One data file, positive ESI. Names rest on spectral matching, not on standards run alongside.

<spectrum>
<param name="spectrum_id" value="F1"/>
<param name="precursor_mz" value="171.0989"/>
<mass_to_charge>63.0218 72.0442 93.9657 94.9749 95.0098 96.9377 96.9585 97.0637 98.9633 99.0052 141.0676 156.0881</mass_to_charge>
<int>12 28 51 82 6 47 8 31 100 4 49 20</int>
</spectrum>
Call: Unassigned. Eluted at 82.6 min.

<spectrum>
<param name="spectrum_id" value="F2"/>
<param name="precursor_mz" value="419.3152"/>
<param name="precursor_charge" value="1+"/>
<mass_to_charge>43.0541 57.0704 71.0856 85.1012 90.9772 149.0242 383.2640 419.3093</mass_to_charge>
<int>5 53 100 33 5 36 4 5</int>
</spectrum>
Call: [M+H]+ of Bis(3,5,5-trimethylhexyl) phthalate (C26H42O4); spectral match. CC(CCOC(=O)c1ccccc1C(=O)OCCC(C)CC(C)(C)C)CC(C)(C)C Ambiguous: Maxacalcitol (C=C1C(=CC=C2CCCC3(C)C2CCC3C(C)OCCC(C)(C)O)CC(O)CC1O) fits too. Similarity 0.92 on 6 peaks. Eluted at 82.6 min.
Peak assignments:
85.1012: C6H13+
71.0856: C5H11+
57.0704: C4H9+
43.0541: C3H7+

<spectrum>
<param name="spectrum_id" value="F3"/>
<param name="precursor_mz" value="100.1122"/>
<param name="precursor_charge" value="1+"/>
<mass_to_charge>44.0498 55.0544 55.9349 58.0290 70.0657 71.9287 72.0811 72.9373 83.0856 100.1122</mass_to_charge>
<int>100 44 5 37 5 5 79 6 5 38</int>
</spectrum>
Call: C6H14N+; most likely C6H13N as [M+H]+. No structure assigned. Estimated probability 0.97. Eluted at 82.7 min.
Peak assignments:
100.1122: C6H14N+ (precursor)
83.0856: C6H11+ (loss of NH3)
72.0811: C4H10N+ (loss of C2H4)
70.0657: C4H8N+ (loss of C2H6)
55.0544: C4H7+ (loss of C2H7N)
44.0498: C2H6N+ (loss of C4H8)
Chance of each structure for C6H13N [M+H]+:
CC1CCCCN1 0.13
Cyclohexylamine, NC1CCCCC1 0.06
2,5-dimethylpyrrolidine, CC1CCC(C)N1 0.03
none of these 0.78

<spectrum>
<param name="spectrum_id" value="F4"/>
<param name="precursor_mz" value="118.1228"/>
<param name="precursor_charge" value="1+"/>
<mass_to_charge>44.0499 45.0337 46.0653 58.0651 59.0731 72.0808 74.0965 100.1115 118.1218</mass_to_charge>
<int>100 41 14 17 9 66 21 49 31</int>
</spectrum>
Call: C6H15NO, seen as [M+H]+. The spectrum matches N,N-Diethylethanolamine, N(CC)(CC)CCO (MSI level 2). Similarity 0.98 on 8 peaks. Eluted at 82.4 min.
Peak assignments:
118.1218: C6H16NO+ (precursor)
100.1115: C6H14N+ (loss of H2O)
74.0965: C4H12N+ (loss of C2H4O)
72.0808: C4H10N+ (loss of C2H6O)
58.0651: C3H8N+ (loss of C3H8O)
46.0653: C2H8N+ (loss of C4H8O)
45.0337: C2H5O+ (loss of C4H11N)
44.0499: C2H6N+ (loss of C4H10O)

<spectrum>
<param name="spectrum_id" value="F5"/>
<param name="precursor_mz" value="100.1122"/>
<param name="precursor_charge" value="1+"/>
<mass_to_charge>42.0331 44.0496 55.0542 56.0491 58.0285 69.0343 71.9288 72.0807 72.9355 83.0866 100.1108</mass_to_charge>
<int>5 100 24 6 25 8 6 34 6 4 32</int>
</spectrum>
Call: C6H14N+; most likely C6H13N as [M+H]+. No structure assigned. Estimated probability 0.97. Eluted at 82.7 min.
Peak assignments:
100.1108: C6H14N+ (precursor)
72.0807: C4H10N+ (loss of C2H4)
56.0491: C3H6N+ (loss of C3H8)
55.0542: C4H7+ (loss of C2H7N)
44.0496: C2H6N+ (loss of C4H8)
42.0331: C2H4N+ (loss of C4H10)
Chance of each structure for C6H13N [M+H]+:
CC1CCCCN1 0.13
Cyclohexylamine, NC1CCCCC1 0.06
2,5-dimethylpyrrolidine, CC1CCC(C)N1 0.03
none of these 0.78

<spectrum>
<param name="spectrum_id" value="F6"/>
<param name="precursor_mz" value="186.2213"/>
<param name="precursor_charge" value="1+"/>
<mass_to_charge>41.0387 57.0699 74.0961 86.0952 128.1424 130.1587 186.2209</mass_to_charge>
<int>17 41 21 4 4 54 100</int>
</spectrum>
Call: The ion is C12H28N+. Class: Organonitrogen compounds. Estimated probability 1.00. Eluted at 82.4 min.
Peak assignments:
186.2209: C12H28N+ (precursor)
130.1587: C8H20N+ (loss of C4H8)
128.1424: C8H18N+ (loss of C4H10)
74.0961: C4H12N+
57.0699: C4H9+
41.0387: C3H5+

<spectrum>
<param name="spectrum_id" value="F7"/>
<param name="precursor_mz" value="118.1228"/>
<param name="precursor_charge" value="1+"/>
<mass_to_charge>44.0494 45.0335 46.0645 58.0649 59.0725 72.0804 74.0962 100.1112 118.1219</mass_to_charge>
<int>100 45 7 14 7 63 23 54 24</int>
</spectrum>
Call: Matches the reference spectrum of N,N-Diethylethanolamine. Formula C6H15NO, ion [M+H]+, structure CCN(CC)CCO. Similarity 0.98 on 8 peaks. Eluted at 82.3 min.
Peak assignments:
118.1219: C6H16NO+ (precursor)
100.1112: C6H14N+ (loss of H2O)
74.0962: C4H12N+ (loss of C2H4O)
72.0804: C4H10N+ (loss of C2H6O)
58.0649: C3H8N+ (loss of C3H8O)
46.0645: C2H8N+ (loss of C4H8O)
45.0335: C2H5O+ (loss of C4H11N)
44.0494: C2H6N+ (loss of C4H10O)

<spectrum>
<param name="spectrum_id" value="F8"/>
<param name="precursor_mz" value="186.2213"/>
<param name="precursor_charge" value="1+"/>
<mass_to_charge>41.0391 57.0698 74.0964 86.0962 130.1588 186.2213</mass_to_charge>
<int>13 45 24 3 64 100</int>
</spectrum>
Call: Tributylamine, C12H27N, [M+H]+, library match (level 2). SMILES CCCCN(CCCC)CCCC. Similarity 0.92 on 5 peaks. Eluted at 82.4 min.
Peak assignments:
186.2213: C12H28N+ (precursor)
130.1588: C8H20N+ (*N(CCCC)CCCC)
86.0962: C5H12N+
74.0964: C4H12N+
57.0698: C4H9+ (*CCCC)

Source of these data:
Sample origin: Homo sapiens
MS platform: 6545 Q-TOF LC/MS
Data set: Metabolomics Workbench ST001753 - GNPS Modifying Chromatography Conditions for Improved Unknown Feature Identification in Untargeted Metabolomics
Keywords: GNPS
